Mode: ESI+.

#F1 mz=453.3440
81.0337 (1), 83.0857 (2, C6H11+), 87.0440 (3, C4H7O2+), 89.0598 (9), 100.1120 (18, C6H14N+), 111.0439 (3, C6H7O2+), 117.1384 (1), 127.0865 (2, C6H11N2O+), 128.0703 (2, C6H10NO2+), 133.0860 (6), 139.0866 (2, C7H11N2O+), 147.1168 (1), 155.0694 (1), 182.1536 (6, C11H20NO+), 209.1647 (20, C12H21N2O+), 210.1488 (19, C12H20NO2+), 226.1910 (7, C12H24N3O+), 227.1749 (1), 228.1591 (2, C12H22NO3+), 326.2786 (4), 336.2279 (8, C18H30N3O3+), 417.3228 (2, C24H41N4O2+ loss of 2 H2O), 435.3328 (31, C24H43N4O3+ loss of H2O), 453.3433 (100, C24H45N4O4+ (precursor))
ID: Composition C24H45N4O4+; not identified further. Class: Lactams. RT 4.7 min.

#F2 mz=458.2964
87.0441 (20, C4H7O2+), 89.0598 (100, C4H9O2+), 107.0702 (2), 108.9282 (1), 117.0913 (2), 131.0701 (6, C6H11O3+), 133.0859 (55, C6H13O3+), 139.1577 (1), 151.0134 (1), 175.0972 (3), 177.1121 (15, C8H17O4+), 183.8515 (1), 206.8063 (2), 221.1383 (3), 270.0602 (2), 285.7793 (1), 338.6735 (2), 441.2668 (3), 458.2963 (47, C20H44NO10+ (precursor))
ID: Likely formula C20H40O10 ([M+NH4]+, ion C20H44NO10+). Class: Organooxygen compounds. RT 4.8 min.
Possible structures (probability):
  1,4,7,10,13,16,19,22,25,28-decaoxacyclotriacontane, C1COCCOCCOCCOCCOCCOCCOCCOCCOCCO1 as [M+NH4]+, p=0.15
  NCCOCCOCCOCCOCCOCCOCCOCCOCCOCCO as [M+H]+, p=0.11
  C=COCCOCCOCCOCCOCCOCCOCCOCCOCCO as [M+NH4]+ (in silico), p=0.08
  other, p=0.66

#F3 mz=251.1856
99.0805 (5, C6H11O+), 101.0962 (2), 115.0754 (1), 117.0910 (100, C6H13O2+), 135.1015 (5, C6H15O3+), 175.1328 (14, C9H19O3+ loss of C3H8O2), 193.1433 (3), 251.1852 (18, C12H27O5+ (precursor))
ID: Likely formula C12H26O5 ([M+H]+, ion C12H27O5+). Class: Organooxygen compounds. RT 4.5 min.
Possible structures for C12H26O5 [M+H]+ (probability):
  CC(O)COCC(C)OC(C)COCC(C)O, p=0.29
  Tetrapropylene glycol, CC(O)COC(C)COC(C)COC(C)CO, p=0.18
  CC(O)COC(C)COCC(C)OCC(C)O, p=0.17
  1-[2-[2-(2-hydroxypropoxy)propoxy]propoxy]propan-2-ol, CC(O)COCC(C)OCC(C)OCC(C)O, p=0.09
  3-[3-[3-(3-hydroxypropoxy)propoxy]propoxy]propan-1-ol, OCCCOCCCOCCCOCCCO, p=0.09
  other, p=0.18

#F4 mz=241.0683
83.0104 (2), 117.0547 (1), 159.0652 (31, C7H11O4+ loss of C2H3NaO2), 181.0471 (100, C7H10NaO4+ loss of C2H4O2), 199.9967 (1), 241.0682 (96, C9H14NaO6+ (precursor))
ID: C9H14O6, seen as [M+Na]+; assigned to triacetin, CC(=O)OCC(COC(C)=O)OC(C)=O. Class: Glycerolipids. RT 5.0 min.
Possible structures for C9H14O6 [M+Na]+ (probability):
  triacetin, CC(=O)OCC(COC(C)=O)OC(C)=O, p=0.91
  other, p=0.09

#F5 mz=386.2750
87.0440 (8, C4H7O2+), 89.0598 (100, C4H9O2+), 101.0597 (7, C5H9O2+), 103.0389 (11, C4H7O3+), 103.0754 (21, C5H11O2+), 107.0701 (4), 112.0556 (2), 117.0909 (29, C6H13O2+), 123.9537 (2), 131.0702 (19, C6H11O3+), 133.0859 (59, C6H13O3+), 145.0853 (2), 147.1015 (23, C7H15O3+), 151.0964 (6, C6H15O4+), 161.1176 (3), 175.0969 (2), 175.1330 (6, C9H19O3+), 177.1124 (16, C8H17O4+), 177.1265 (3), 191.1279 (4), 195.1225 (29, C8H19O5+), 205.1430 (4, C10H21O4+), 207.1012 (4), 232.9310 (2), 249.1705 (2), 252.7621 (2), 253.1643 (14, C11H25O6+), 311.2061 (5, C14H31O7+ loss of C3H9NO), 369.2104 (2), 369.2490 (26, C17H37O8+ loss of NH3)
ID: Likely formula C17H36O8 ([M+NH4]+, ion C17H40NO8+). Class: Organooxygen compounds. RT 4.7 min.
Possible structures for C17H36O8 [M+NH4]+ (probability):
  CC(CO)OCC(C)OCC(C)OCCOCCOCCOCCO (in silico), p=0.16
  other, p=0.84

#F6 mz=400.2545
87.0442 (100, C4H7O2+), 89.0598 (68, C4H9O2+), 103.0754 (8, C5H11O2+), 107.0703 (2), 113.0598 (2), 117.0914 (1), 121.0859 (2), 131.0703 (33, C6H11O3+), 133.0859 (47, C6H13O3+), 147.1013 (2), 157.0863 (1), 163.0968 (2), 175.0965 (27, C8H15O4+), 177.1123 (13, C8H17O4+), 193.1078 (2), 207.1231 (3), 209.1385 (2), 219.1226 (5, C10H19O5+), 221.1378 (3), 253.1653 (2), 283.1758 (1), 297.1902 (2), 383.2276 (7, C17H35O9+ loss of NH3), 400.2542 (37, C17H38NO9+ (precursor))
ID: Likely formula C17H34O9 ([M+NH4]+, ion C17H38NO9+). RT 4.6 min.
Possible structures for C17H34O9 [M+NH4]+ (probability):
  COCCOCCOCCOCCOCCOCCOCCC(=O)OC, p=0.30
  other, p=0.70

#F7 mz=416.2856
87.0442 (17, C4H7O2+), 89.0598 (100, C4H9O2+), 96.0000 (1), 101.0597 (2), 101.9055 (1), 103.0755 (10, C5H11O2+), 107.0703 (2), 117.0913 (1), 131.0705 (3), 133.0859 (67, C6H13O3+), 141.1003 (1), 147.1018 (10, C7H15O3+), 161.1164 (2), 163.0522 (1), 175.0964 (4, C8H15O4+), 177.1123 (19, C8H17O4+), 191.1282 (4), 195.1227 (3), 219.1214 (1), 221.1387 (1), 239.1495 (4), 283.1750 (17, C12H27O7+), 297.1901 (2), 305.3210 (1), 341.2171 (6, C15H33O8+ loss of C3H9NO), 399.2586 (14, C18H39O9+ loss of NH3)
ID: Likely formula C18H38O9 ([M+NH4]+, ion C18H42NO9+). Class: Organooxygen compounds. RT 4.5 min.
Possible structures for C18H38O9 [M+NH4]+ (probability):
  CC(O)COC(C)COCCOCCOCCOCCOCCOCCO (in silico), p=0.13
  COCCOCCOCCOCCOCCOCCOCCOCCCO, p=0.05
  COCCOCCOCCOCCOCCOCCOCCOCCOC, p=0.05
  CC(CO)OCC(C)OCCOCCOCCOCCOCCOCCO (in silico), p=0.03
  other, p=0.74

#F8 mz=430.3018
87.0442 (10, C4H7O2+), 89.0598 (100, C4H9O2+), 101.0597 (5, C5H9O2+), 103.0752 (18, C5H11O2+), 117.0910 (21, C6H13O2+), 131.0704 (4), 133.0859 (72, C6H13O3+), 147.1014 (21, C7H15O3+), 151.8847 (2), 159.0648 (3), 161.1160 (3), 175.1329 (6, C9H19O3+), 177.1119 (14, C8H17O4+), 191.1273 (9, C9H19O4+), 195.1228 (5, C8H19O5+), 205.1439 (3), 216.1233 (7, C10H18NO4+), 239.1492 (22, C10H23O6+), 258.8105 (2), 297.1906 (10, C13H29O7+), 355.2316 (5, C16H35O8+ loss of C3H9NO), 376.3813 (2), 385.2119 (2), 413.2742 (16, C19H41O9+ loss of NH3)
ID: Likely formula C19H40O9 ([M+NH4]+, ion C19H44NO9+). Class: Organooxygen compounds. RT 4.9 min.

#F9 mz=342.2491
87.0442 (8, C4H7O2+), 87.0805 (2), 89.0598 (100, C4H9O2+), 101.0599 (10, C5H9O2+), 103.0389 (38, C4H7O3+), 103.0754 (44, C5H11O2+), 107.0704 (5, C4H11O3+), 117.0910 (38, C6H13O2+), 131.0703 (59, C6H11O3+), 133.0860 (53, C6H13O3+), 147.1015 (34, C7H15O3+), 151.0964 (21, C6H15O4+), 161.1172 (7, C8H17O3+), 175.0961 (7, C8H15O4+), 175.1329 (9, C9H19O3+), 177.1114 (3), 191.1273 (11), 205.1429 (6), 209.1385 (18, C9H21O5+), 223.1538 (3), 249.1712 (3), 267.1808 (9, C12H27O6+ loss of C3H9NO), 297.1891 (4), 325.1855 (12), 325.2209 (49), 334.9728 (2)
ID: Likely formula C15H32O7 ([M+NH4]+, ion C15H36NO7+). Class: Organooxygen compounds. RT 4.5 min.
Possible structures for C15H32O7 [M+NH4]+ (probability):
  OCCCOCCCOCCCOCCOCCOCCO (in silico), p=0.06
  CC(O)COC(C)COC(C)COCCOCCOCCO (in silico), p=0.04
  CC(CO)OCC(C)OCC(C)OCCOCCOCCO (in silico), p=0.04
  other, p=0.86

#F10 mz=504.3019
87.0441 (10, C4H7O2+), 89.0597 (100, C4H9O2+), 103.0754 (2), 107.0702 (3), 117.0544 (5, C5H9O3+), 131.0703 (3), 133.0858 (74, C6H13O3+), 151.0961 (1), 151.8663 (1), 161.0811 (2), 175.0963 (3), 177.1120 (18, C8H17O4+), 205.1063 (9, C9H17O5+), 221.1384 (4), 239.1491 (2), 283.1760 (2), 309.1906 (1), 325.7983 (1), 327.1999 (2), 408.3499 (1), 415.2549 (2), 447.3444 (1), 459.2795 (13, C20H43O11+ loss of CH3NO), 487.2734 (7, C21H43O12+ loss of NH3), 504.3026 (2, C21H46NO12+ (precursor))
ID: Likely formula C21H42O12 ([M+NH4]+, ion C21H46NO12+). Class: Carboxylic acids and derivatives. RT 4.7 min.
Possible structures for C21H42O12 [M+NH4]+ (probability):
  O=C(O)CCOCCOCCOCCOCCOCCOCCOCCOCCOCCO, p=0.15
  COC(=O)COCCOCCOCCOCCOCCOCCOCCOCCOCCO, p=0.07
  other, p=0.78

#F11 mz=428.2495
87.0441 (45, C4H7O2+), 89.0597 (61, C4H9O2+), 103.0389 (100, C4H7O3+), 103.0754 (6, C5H11O2+), 107.0699 (4), 110.8877 (2), 110.9717 (2), 121.0858 (4, C5H13O3+), 131.0704 (17, C6H11O3+), 133.0859 (54, C6H13O3+), 147.0651 (13, C6H11O4+), 163.0967 (4), 175.0963 (10, C8H15O4+), 175.1813 (2), 177.1120 (13, C8H17O4+), 191.0910 (10, C8H15O5+), 198.1966 (2), 207.1229 (6, C9H19O5+), 217.1070 (4, C10H17O5+), 219.1213 (2), 235.1170 (7, C10H19O6+), 269.1570 (2), 279.1446 (2), 323.1708 (2), 383.2283 (3), 411.2238 (9, C18H35O10+ loss of NH3), 428.2486 (46, C18H38NO10+ (precursor))
ID: Likely formula C18H34O10 ([M+NH4]+, ion C18H38NO10+). RT 4.7 min.
Possible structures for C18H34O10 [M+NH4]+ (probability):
  O=C1COCCOCCOCCOCCOCCOCCOCCOCCO1 (in silico), p=0.19
  other, p=0.81

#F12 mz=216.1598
79.0544 (6, C6H7+), 81.0701 (6, C6H9+), 83.0494 (2), 83.0856 (19, C6H11+), 85.0649 (1), 86.0601 (3), 87.0441 (96, C4H7O2+), 87.9769 (3), 92.9498 (2), 93.0699 (2), 95.0855 (42, C7H11+), 97.0648 (5, C6H9O+), 97.1012 (63, C7H13+), 99.0440 (4), 100.0757 (2), 100.1120 (2), 107.0855 (16, C8H11+), 121.1007 (2), 123.0803 (4, C8H11O+ loss of C3H11NO2), 125.0960 (77, C8H13O+ loss of C3H9NO2), 128.9705 (1), 140.1065 (3), 141.0907 (6, C8H13O2+ loss of C3H9NO), 142.1226 (61, C8H16NO+ loss of C3H6O2), 143.1066 (36, C8H15O2+ loss of C3H7NO), 151.9373 (2), 157.0259 (9), 159.1017 (8, C8H15O3+ loss of C3H7N), 160.1332 (100, C8H18NO2+ loss of C3H4O), 171.1573 (2), 199.1328 (58, C11H19O3+ loss of NH3), 213.9062 (1), 216.1587 (1, C11H22NO3+ (precursor))
ID: Composition C11H22NO3+; not identified further. RT 4.8 min.

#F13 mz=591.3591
87.0441 (12, C4H7O2+), 89.0597 (100, C4H9O2+), 117.0284 (2), 131.0701 (3, C6H11O3+), 133.0858 (56, C6H13O3+), 175.0961 (2, C8H15O4+), 177.1120 (14, C8H17O4+), 288.7545 (2), 416.1950 (2)
ID: Neutral formula C26H54O14 ([M+H]+); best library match HO-PEG13-OH, SMILES OCCOCCOCCOCCOCCOCCOCCOCCOCCOCCOCCOCCOCCO. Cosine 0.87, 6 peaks. RT 4.6 min.

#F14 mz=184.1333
79.0544 (27, C6H7+), 81.0336 (8, C5H5O+), 81.0700 (8, C6H9+), 83.0493 (8, C5H7O+), 83.0856 (7, C6H11+), 85.0286 (2), 85.0648 (2), 91.0542 (3), 93.0699 (45, C7H9+ loss of C3H9NO2), 95.0493 (1), 95.0855 (8, C7H11+ loss of C3H7NO2), 97.0648 (2), 97.1012 (1), 99.0804 (2), 105.0698 (5, C8H9+ loss of C2H9NO2), 107.0490 (2), 107.0855 (24, C8H11+ loss of C2H7NO2), 119.0855 (5, C9H11+ loss of CH7NO2), 121.1011 (100, C9H13+ loss of CH5NO2), 123.0804 (4), 125.0962 (2), 131.0855 (23, C10H11+ loss of 2 H2O + NH3), 139.1117 (17, C9H15O+ loss of CH3NO), 149.0961 (35, C10H13O+ loss of H2O + NH3), 166.1223 (2), 167.1066 (23, C10H15O2+ loss of NH3), 184.1333 (4, C10H18NO2+ (precursor))
ID: Composition C10H18NO2+; not identified further. RT 4.9 min.

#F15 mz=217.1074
80.9481 (2), 83.0493 (13, C5H7O+), 83.0857 (2), 85.0648 (3), 87.0441 (2), 89.0233 (3), 89.0598 (10, C4H9O2+), 101.0597 (14, C5H9O2+), 111.0441 (60, C6H7O2+), 111.0804 (1), 113.0597 (2), 127.0755 (5, C7H11O2+ loss of C3H6O3), 129.0546 (21, C6H9O3+ loss of C4H8O2), 147.0652 (2), 155.0703 (100, C8H11O3+ loss of C2H6O2), 173.0809 (96, C8H13O4+ loss of C2H4O), 199.0962 (11, C10H15O4+ loss of H2O), 217.1070 (82, C10H17O5+ (precursor))
ID: Composition C10H17O5+; not identified further. RT 4.7 min.

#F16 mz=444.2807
87.0441 (100, C4H7O2+), 89.0598 (63, C4H9O2+), 103.0392 (1), 103.0753 (9, C5H11O2+), 107.0703 (2), 113.0595 (4), 117.0910 (1), 121.0860 (1), 131.0703 (26, C6H11O3+), 133.0858 (41, C6H13O3+), 147.1014 (3), 157.0865 (1), 163.0967 (2), 175.0965 (22, C8H15O4+), 177.1121 (13, C8H17O4+), 193.1071 (1), 207.1228 (2), 209.1387 (2), 219.1226 (8, C10H19O5+), 221.1382 (2), 237.1342 (1), 253.1646 (1), 283.1759 (1), 297.1902 (2), 341.2178 (1), 427.2536 (4), 444.2801 (34, C19H42NO10+ (precursor))
ID: Likely formula C19H38O10 ([M+NH4]+, ion C19H42NO10+). RT 4.8 min.
Possible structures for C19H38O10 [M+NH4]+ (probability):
  COCCOCCOCCOCCOCCOCCOCCOCCC(=O)OC, p=0.14
  OCCOCCOCCOCCOCCOCCOCCOCCOCC1CO1, p=0.05
  other, p=0.81

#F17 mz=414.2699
87.0441 (20, C4H7O2+), 89.0598 (100, C4H9O2+), 107.0702 (2), 115.0753 (3), 117.0908 (3), 131.0701 (5, C6H11O3+), 133.0859 (62, C6H13O3+), 175.0962 (4), 177.1122 (18, C8H17O4+), 221.1387 (2), 283.1751 (2), 397.2433 (6, C18H37O9+ loss of NH3), 414.2699 (50, C18H40NO9+ (precursor))
ID: Composition C18H40NO9+; not identified further. Class: Organooxygen compounds. RT 4.6 min.
Possible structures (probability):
  C=COCCOCCOCCOCCOCCOCCOCCOCCO as [M+NH4]+, p=0.45
  NCCOCCOCCOCCOCCOCCOCCOCCOCCO as [M+H]+, p=0.21
  CCCC(=O)OCCOCCOCCOCCOCCOCCOCCO as [M+NH4]+, p=0.04
  other, p=0.30

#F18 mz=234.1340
83.0493 (3), 84.0811 (1), 89.0597 (4, C4H9O2+), 101.0598 (4), 111.0440 (20, C6H7O2+), 129.0546 (7, C6H9O3+), 155.0702 (33, C8H11O3+ loss of C2H9NO2), 173.0808 (46, C8H13O4+ loss of C2H7NO), 199.0965 (7, C10H15O4+ loss of H2O + NH3), 210.9502 (2), 217.1071 (100, C10H17O5+ loss of NH3)
ID: Composition C10H20NO5+; not identified further. RT 4.7 min.

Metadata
MS platform: Q Exactive
Sample: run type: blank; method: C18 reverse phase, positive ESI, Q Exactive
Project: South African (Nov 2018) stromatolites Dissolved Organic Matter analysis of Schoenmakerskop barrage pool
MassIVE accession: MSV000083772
